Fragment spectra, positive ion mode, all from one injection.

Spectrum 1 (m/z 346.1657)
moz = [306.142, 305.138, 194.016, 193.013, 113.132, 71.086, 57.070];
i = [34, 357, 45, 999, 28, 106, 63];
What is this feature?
Level 4: C19H24NO5+. Elutes at 10.2 min.
Peaks:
305.138: C17H21O5+ loss of C2H3N
193.013: C9H5O5+ loss of C10H19N
71.086: C5H11+
57.070: C4H9+

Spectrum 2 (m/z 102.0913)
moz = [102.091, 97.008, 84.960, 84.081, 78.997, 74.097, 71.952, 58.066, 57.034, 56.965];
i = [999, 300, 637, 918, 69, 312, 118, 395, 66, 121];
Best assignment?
The ion is C5H12NO+. May be an in-source fragment. Elutes at 0.3 min.
Peaks:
102.091: precursor
84.081: C5H10N+ loss of H2O
74.097: C4H12N+ loss of CO
58.066: C3H8N+ loss of C2H4O
57.034: C3H5O+ loss of C2H7N

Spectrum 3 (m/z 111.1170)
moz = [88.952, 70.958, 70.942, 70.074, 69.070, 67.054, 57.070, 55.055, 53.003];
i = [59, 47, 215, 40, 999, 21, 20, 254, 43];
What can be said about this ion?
The ion is C8H15+. Elutes at 2.3 min.
Peaks:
69.070: C5H9+ loss of C3H6
55.055: C4H7+ loss of C4H8

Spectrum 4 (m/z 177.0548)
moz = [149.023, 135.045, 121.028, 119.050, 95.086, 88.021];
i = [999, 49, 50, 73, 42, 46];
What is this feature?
The ion is C10H9O3+. Elutes at 5.0 min.
Peaks:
149.023: C8H5O3+ loss of C2H4
135.045: C8H7O2+ loss of C2H2O
121.028: C7H5O2+ loss of C3H4O
119.050: C8H7O+ loss of C2H2O2

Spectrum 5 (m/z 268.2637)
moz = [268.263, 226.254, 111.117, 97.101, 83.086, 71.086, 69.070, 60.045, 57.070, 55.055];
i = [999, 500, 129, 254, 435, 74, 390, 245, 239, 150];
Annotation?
The ion is C17H34NO+. Elutes at 11.9 min.
Peaks:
268.263: precursor
226.254: C15H32N+ loss of C2H2O
111.117: C8H15+ loss of C9H19NO
97.101: C7H13+ loss of C10H21NO
83.086: C6H11+ loss of C11H23NO
71.086: C5H11+ loss of C12H23NO
69.070: C5H9+ loss of C12H25NO
60.045: C2H6NO+
57.070: C4H9+
55.055: C4H7+

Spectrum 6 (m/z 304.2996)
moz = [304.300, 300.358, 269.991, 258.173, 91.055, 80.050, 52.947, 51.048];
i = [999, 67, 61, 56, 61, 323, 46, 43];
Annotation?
The ion is C21H38N+. Likely class: Pyridines and derivatives. Elutes at 7.6 min.
Peaks:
304.300: precursor
91.055: C7H7+
80.050: C5H6N+

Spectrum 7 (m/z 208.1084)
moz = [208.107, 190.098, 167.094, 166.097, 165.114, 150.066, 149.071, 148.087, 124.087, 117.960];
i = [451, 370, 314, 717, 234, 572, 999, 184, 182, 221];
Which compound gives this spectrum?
Likely formula C10H13N3O2 ([M+H]+, ion C10H14N3O2+). Elutes at 11.7 min.
Peaks:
208.107: precursor
190.098: C10H12N3O+ loss of H2O
167.094: C9H13NO2+•
166.097: C8H12N3O+ loss of C2H2O
150.066: C7H8N3O+ loss of C3H6O
149.071: C8H9N2O+ loss of C2H5NO
148.087: C8H10N3+ loss of C2H4O2
124.087: C6H10N3+ loss of C4H4O2

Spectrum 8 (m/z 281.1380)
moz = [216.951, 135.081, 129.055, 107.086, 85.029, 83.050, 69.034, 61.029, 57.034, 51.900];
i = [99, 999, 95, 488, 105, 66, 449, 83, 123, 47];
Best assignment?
The ion is C15H21O5+. Elutes at 5.5 min.
Peaks:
135.081: C9H11O+ loss of C6H10O4
129.055: C6H9O3+ loss of C9H12O2
107.086: C8H11+ loss of C7H10O5
85.029: C4H5O2+ loss of C11H16O3
83.050: C5H7O+ loss of C10H14O4
69.034: C4H5O+
61.029: C2H5O2+
57.034: C3H5O+
Structure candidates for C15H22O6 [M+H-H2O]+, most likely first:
Cc1ccc(C2OC(CO)C(O)C(C(O)CO)O2)cc1C (27%)
Cc1ccc(C2OCC(O)C(C(O)C(O)CO)O2)cc1C (9%)
Cc1ccc(C2OCC(O)C(C(O)C(O)CO)O2)c(C)c1 (7%)
none of these (57%)

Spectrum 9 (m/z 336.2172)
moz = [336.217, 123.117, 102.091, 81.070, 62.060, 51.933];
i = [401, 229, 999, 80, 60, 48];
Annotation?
Best ion formula, uncertain: C19H30NO4+. Elutes at 2.5 min.
Peaks:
336.217: precursor
123.117: C9H15+
102.091: C5H12NO+
81.070: C6H9+
62.060: C2H8NO+

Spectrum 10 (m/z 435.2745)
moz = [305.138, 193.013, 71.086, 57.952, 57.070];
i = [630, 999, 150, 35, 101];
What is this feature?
Likely formula C25H38O6 ([M+H]+, ion C25H39O6+). Likely class: Benzene and substituted derivatives. Elutes at 10.2 min.
Peaks:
305.138: C17H21O5+ loss of C8H18O
193.013: C9H5O5+
71.086: C5H11+
57.070: C4H9+
Structure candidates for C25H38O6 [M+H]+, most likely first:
2,5-bis(2-ethylhexoxycarbonyl)benzoic acid, CCCCC(CC)COC(=O)c1ccc(C(=O)OCC(CC)CCCC)c(C(=O)O)c1 (10%)
2,4-Di-(2-ethylhexyl) trimellitate, CCCCC(CC)COC(=O)c1ccc(C(=O)O)c(C(=O)OCC(CC)CCCC)c1 (6%)
3,4-bis(2-ethylhexoxycarbonyl)benzoic acid, CCCCC(CC)COC(=O)c1ccc(C(=O)O)cc1C(=O)OCC(CC)CCCC (6%)
2,5-bis(octoxycarbonyl)benzoic acid, CCCCCCCCOC(=O)c1ccc(C(=O)OCCCCCCCC)c(C(=O)O)c1 (4%)
none of these (74%)

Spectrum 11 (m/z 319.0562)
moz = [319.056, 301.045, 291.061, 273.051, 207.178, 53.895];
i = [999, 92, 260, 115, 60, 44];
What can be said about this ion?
Precursor ion composition C14H11N2O7+; no structure assigned. Elutes at 3.4 min.
Peaks:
319.056: precursor
301.045: C14H9N2O6+ loss of H2O
291.061: C13H11N2O6+ loss of CO
273.051: C13H9N2O5+ loss of CH2O2

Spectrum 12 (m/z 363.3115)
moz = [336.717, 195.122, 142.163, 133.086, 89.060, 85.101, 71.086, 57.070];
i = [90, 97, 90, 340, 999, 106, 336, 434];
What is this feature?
[M+H]+ of C20H42O5. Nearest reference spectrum 3,6,9,12-Tetraoxatetracosan-1-ol, CCCCCCCCCCCCOCCOCCOCCOCCO; the fit is partial, so an isomer is as likely. Branching and double-bond position are not determined by this spectrum. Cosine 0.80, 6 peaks. Elutes at 7.2 min.
Peaks:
195.122: C8H19O5+ loss of C12H24
85.101: C6H13+
71.086: C5H11+
57.070: C4H9+

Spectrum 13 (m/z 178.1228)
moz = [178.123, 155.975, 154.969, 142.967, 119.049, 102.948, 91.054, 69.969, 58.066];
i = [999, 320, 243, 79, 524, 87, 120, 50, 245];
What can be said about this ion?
The ion is C11H16NO+. Elutes at 2.3 min.
Peaks:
178.123: precursor
119.049: C8H7O+ loss of C3H9N
91.054: C7H7+ loss of C4H9NO
58.066: C3H8N+ loss of C8H8O
Structure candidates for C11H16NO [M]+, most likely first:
trimethyl(phenacyl)azanium, C[N+](C)(C)CC(=O)c1ccccc1 (23%)
(3-formylphenyl)methyl-trimethylazanium, C[N+](C)(C)Cc1cccc(C=O)c1 (18%)
(2-formylphenyl)methyl-trimethylazanium, C[N+](C)(C)Cc1ccccc1C=O (17%)
(4-formylphenyl)methyl-trimethylazanium, C[N+](C)(C)Cc1ccc(C=O)cc1 (4%)
none of these (38%)

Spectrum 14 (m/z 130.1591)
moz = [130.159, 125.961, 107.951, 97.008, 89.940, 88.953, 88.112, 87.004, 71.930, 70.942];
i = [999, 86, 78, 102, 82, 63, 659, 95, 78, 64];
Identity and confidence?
The ion is C8H20N+. Likely class: Organonitrogen compounds. Elutes at 0.4 min.
Peaks:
130.159: precursor
88.112: C5H14N+ loss of C3H6

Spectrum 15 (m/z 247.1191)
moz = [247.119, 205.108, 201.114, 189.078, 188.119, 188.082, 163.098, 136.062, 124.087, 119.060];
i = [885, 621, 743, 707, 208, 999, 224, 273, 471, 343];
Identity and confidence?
The ion is C12H15N4O2+. Elutes at 11.7 min.
Peaks:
247.119: precursor
205.108: C10H13N4O+ loss of C2H2O
201.114: C11H13N4+ loss of CH2O2
189.078: C9H9N4O+ loss of C3H6O
188.119: C11H14N3+ loss of CHNO2
188.082: C10H10N3O+ loss of C2H5NO
163.098: C8H11N4+ loss of C4H4O2
124.087: C6H10N3+ loss of C6H5NO2
119.060: C7H7N2+ loss of C5H8N2O2

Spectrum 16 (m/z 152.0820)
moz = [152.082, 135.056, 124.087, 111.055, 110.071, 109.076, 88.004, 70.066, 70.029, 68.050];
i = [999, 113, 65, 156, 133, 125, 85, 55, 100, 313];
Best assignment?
Best ion formula, uncertain: C7H10N3O+. Elutes at 11.7 min.
Peaks:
152.082: precursor
135.056: C7H7N2O+ loss of NH3
124.087: C6H10N3+ loss of CO
111.055: C5H7N2O+ loss of C2H3N
110.071: C5H8N3+ loss of C2H2O
109.076: C6H9N2+ loss of HNCO
70.066: C4H8N+ loss of C3H2N2O
70.029: C3H4NO+ loss of C4H6N2
68.050: C4H6N+ loss of C3H4N2O

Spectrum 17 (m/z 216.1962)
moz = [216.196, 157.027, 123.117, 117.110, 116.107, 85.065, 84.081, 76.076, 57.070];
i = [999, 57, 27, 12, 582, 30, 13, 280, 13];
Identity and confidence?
Likely formula C12H25NO2 ([M+H]+, ion C12H26NO2+). Elutes at 0.5 min.
Peaks:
216.196: precursor
123.117: C9H15+ loss of C3H11NO2
116.107: C6H14NO+ loss of C6H12O
85.065: C5H9O+ loss of C7H17NO
76.076: C3H10NO+ loss of C9H16O
Structure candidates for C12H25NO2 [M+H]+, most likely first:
1-(2-hydroxypropyl)-2,2,6,6-tetramethylpiperidin-4-ol, CC(O)CN1C(C)(C)CC(O)CC1(C)C (30%)
1-(3-hydroxypropyl)-2,2,6,6-tetramethylpiperidin-4-ol, CC1(C)CC(O)CC(C)(C)N1CCCO (in silico) (8%)
1-(2-methoxyethyl)-2,2,6,6-tetramethylpiperidin-4-ol, COCCN1C(C)(C)CC(O)CC1(C)C (4%)
none of these (58%)

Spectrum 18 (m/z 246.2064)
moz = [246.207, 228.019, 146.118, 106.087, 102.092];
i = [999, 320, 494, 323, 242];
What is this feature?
The ion is C13H28NO3+. Elutes at 0.4 min.
Peaks:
246.207: precursor
146.118: C7H16NO2+ loss of C6H12O
106.087: C4H12NO2+ loss of C9H16O
102.092: C5H12NO+ loss of C8H16O2
Structure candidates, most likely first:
CC1(C)CC(O)CC(C)(C)N1CCOCCO as [M+H]+ (in silico) (6%)
CC1(C)CC(O)CC(C)(C)[N+]1(CCO)CCO as [M]+ (4%)
none of these (90%)

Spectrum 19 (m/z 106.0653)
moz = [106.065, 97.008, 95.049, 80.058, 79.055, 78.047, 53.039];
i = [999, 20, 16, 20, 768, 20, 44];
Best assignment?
The ion is C7H8N+. Elutes at 1.2 min.
Peaks:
106.065: precursor
79.055: C6H7+ loss of HCN
53.039: C4H5+ loss of C3H3N

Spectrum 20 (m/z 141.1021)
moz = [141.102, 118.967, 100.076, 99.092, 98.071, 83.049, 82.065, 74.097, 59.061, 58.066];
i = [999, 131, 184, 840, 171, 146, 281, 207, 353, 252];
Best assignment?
The ion is C7H13N2O+. Elutes at 11.8 min.
Peaks:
141.102: precursor
100.076: C5H10NO+ loss of C2H3N
99.092: C5H11N2+ loss of C2H2O
83.049: C5H7O+ loss of C2H6N2
82.065: C5H8N+ loss of C2H5NO
74.097: C4H12N+ loss of C3HNO
59.061: C2H7N2+ loss of C5H6O
58.066: C3H8N+ loss of C4H5NO

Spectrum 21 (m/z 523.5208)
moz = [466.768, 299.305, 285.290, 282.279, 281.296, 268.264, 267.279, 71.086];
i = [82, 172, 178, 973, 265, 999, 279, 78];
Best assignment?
Likely formula C33H66N2O2 ([M+H]+, ion C33H67N2O2+). Likely class: Fatty Acyls. Elutes at 11.1 min.
Peaks:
299.305: C18H39N2O+
285.290: C17H37N2O+
282.279: C18H36NO+
281.296: C18H37N2+
268.264: C17H34NO+
267.279: C17H35N2+
71.086: C5H11+
Structure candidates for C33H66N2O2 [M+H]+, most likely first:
N-[(hexadecanoylamino)methyl]hexadecanamide, CCCCCCCCCCCCCCCC(=O)NCNC(=O)CCCCCCCCCCCCCCC (11%)
CCCCCCCCCCCCCCCC(=O)NCCNC(=O)CCCCCCCCCCCCCC (in silico) (7%)
N-[3-(pentadecanoylamino)propyl]pentadecanamide, CCCCCCCCCCCCCCC(=O)NCCCNC(=O)CCCCCCCCCCCCCC (4%)
none of these (78%)

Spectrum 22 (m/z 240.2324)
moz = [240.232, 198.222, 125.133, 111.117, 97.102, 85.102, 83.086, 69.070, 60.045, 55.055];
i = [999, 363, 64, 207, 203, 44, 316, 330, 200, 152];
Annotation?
The ion is C15H30NO+. Elutes at 11.9 min.
Peaks:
240.232: precursor
198.222: C13H28N+ loss of C2H2O
125.133: C9H17+ loss of C6H13NO
111.117: C8H15+ loss of C7H15NO
97.102: C7H13+ loss of C8H17NO
85.102: C6H13+ loss of C9H17NO
83.086: C6H11+ loss of C9H19NO
69.070: C5H9+ loss of C10H21NO
60.045: C2H6NO+ loss of C13H24
55.055: C4H7+ loss of C11H23NO

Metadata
Acquired on: Q Exactive
Sample metadata: method: C18 reversed-phase UHPLC, Q Exactive, LC-MS/MS; material: Sigma chemical standard mixture; run type: standard
Study: ONR - Primary - Standards
Tags: metabolomics, ONR, SEED, Standards
MassIVE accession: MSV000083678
